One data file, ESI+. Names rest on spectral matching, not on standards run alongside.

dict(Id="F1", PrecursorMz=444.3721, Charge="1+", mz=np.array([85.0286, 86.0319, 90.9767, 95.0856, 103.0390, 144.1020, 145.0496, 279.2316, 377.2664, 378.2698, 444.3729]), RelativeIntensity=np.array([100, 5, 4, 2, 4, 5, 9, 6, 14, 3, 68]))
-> Unknown. tR 417 s.

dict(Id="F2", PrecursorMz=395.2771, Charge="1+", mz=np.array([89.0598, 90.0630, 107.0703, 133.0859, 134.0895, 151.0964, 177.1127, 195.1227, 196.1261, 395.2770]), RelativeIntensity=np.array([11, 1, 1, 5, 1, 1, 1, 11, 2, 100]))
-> C21H40NaO5+; most likely C21H40O5 as [M+Na]+. No structure assigned. This ion alone may not settle the call. tR 417 s.
Peaks:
107.0703 C4H11O3+
151.0964 C6H15O4+
195.1227 C8H19O5+
395.2770 C21H40NaO5+ (precursor)

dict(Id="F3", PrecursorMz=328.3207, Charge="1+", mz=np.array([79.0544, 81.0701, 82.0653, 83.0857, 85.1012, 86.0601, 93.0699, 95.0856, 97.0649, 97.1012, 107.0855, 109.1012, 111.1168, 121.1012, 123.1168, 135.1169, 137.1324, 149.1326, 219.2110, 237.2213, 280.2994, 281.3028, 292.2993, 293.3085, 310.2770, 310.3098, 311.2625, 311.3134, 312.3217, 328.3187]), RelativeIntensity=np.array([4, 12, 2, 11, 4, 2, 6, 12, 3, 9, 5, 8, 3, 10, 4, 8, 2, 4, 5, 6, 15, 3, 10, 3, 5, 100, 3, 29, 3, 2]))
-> C20H42NO2+; most likely C20H41NO2 as [M+H]+. No structure assigned. tR 424 s.
Peaks:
81.0701 C6H9+
83.0857 C6H11+
85.1012 C6H13+
93.0699 C7H9+
95.0856 C7H11+
97.1012 C7H13+
107.0855 C8H11+
109.1012 C8H13+
149.1326 C11H17+
280.2994 C19H38N+ (loss of CH4O2)
292.2993 C20H38N+ (loss of 2 H2O)
310.3098 C20H40NO+ (loss of H2O)
328.3187 C20H42NO2+ (precursor)

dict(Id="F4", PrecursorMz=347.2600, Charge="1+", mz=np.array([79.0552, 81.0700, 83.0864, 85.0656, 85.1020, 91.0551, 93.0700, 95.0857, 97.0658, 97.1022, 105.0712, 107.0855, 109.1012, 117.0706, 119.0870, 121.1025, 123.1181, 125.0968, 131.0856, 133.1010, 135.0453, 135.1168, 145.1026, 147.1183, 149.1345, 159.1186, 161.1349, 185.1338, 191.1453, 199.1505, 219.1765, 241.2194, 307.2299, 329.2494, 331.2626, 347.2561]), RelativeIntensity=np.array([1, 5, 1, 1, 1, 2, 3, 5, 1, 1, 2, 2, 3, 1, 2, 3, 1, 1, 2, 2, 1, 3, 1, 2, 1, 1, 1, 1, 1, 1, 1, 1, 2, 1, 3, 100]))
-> Composition C22H35O3+; not identified further. tR 421 s.
Peaks:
79.0552 C6H7+
81.0700 C6H9+
83.0864 C6H11+
85.0656 C5H9O+
85.1020 C6H13+
91.0551 C7H7+
93.0700 C7H9+
95.0857 C7H11+
97.0658 C6H9O+
97.1022 C7H13+
107.0855 C8H11+
109.1012 C8H13+
117.0706 C9H9+
125.0968 C8H13O+
131.0856 C10H11+
133.1010 C10H13+
329.2494 C22H33O2+ (loss of H2O)
347.2561 C22H35O3+ (precursor)

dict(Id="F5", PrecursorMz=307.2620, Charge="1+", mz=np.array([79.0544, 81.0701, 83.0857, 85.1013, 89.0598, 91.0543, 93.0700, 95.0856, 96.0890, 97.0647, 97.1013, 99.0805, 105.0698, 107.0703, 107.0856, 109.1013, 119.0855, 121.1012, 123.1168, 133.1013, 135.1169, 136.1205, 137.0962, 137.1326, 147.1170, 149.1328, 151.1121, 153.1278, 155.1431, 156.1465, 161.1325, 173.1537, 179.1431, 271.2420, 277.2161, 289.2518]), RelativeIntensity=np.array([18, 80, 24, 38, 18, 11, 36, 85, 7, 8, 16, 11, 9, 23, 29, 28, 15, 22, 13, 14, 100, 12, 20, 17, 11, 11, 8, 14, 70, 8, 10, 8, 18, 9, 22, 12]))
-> Tentative: FA 20:3 (C20H34O2, [M+H]+). Double-bond position and branching are not determined. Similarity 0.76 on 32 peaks. tR 421 s.
Peaks:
79.0544 C6H7+
81.0701 C6H9+
83.0857 C6H11+
91.0543 C7H7+
93.0700 C7H9+
95.0856 C7H11+
97.0647 C6H9O+
97.1013 C7H13+
99.0805 C6H11O+
105.0698 C8H9+
107.0856 C8H11+
109.1013 C8H13+
119.0855 C9H11+
133.1013 C10H13+
137.0962 C9H13O+
137.1326 C10H17+
147.1170 C11H15+
149.1328 C11H17+
151.1121 C10H15O+
153.1278 C10H17O+
161.1325 C12H17+
179.1431 C12H19O+
289.2518 C20H33O+ (loss of H2O)

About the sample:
The study covers: Homo sapiens, Propionibacterium acnes
MS platform: Q Exactive
Preparation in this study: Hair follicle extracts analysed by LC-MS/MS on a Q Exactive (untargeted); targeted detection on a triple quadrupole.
Study design: Hair follicle extracts were analysed to detect propimycin, a cyclic peptide potentially produced by Propionibacterium acnes in skin pores. Untargeted LC-MS was combined with targeted analysis. Samples include patient follicle extracts, colony samples, blanks and standards.
Title: hair follicles propimycin detection
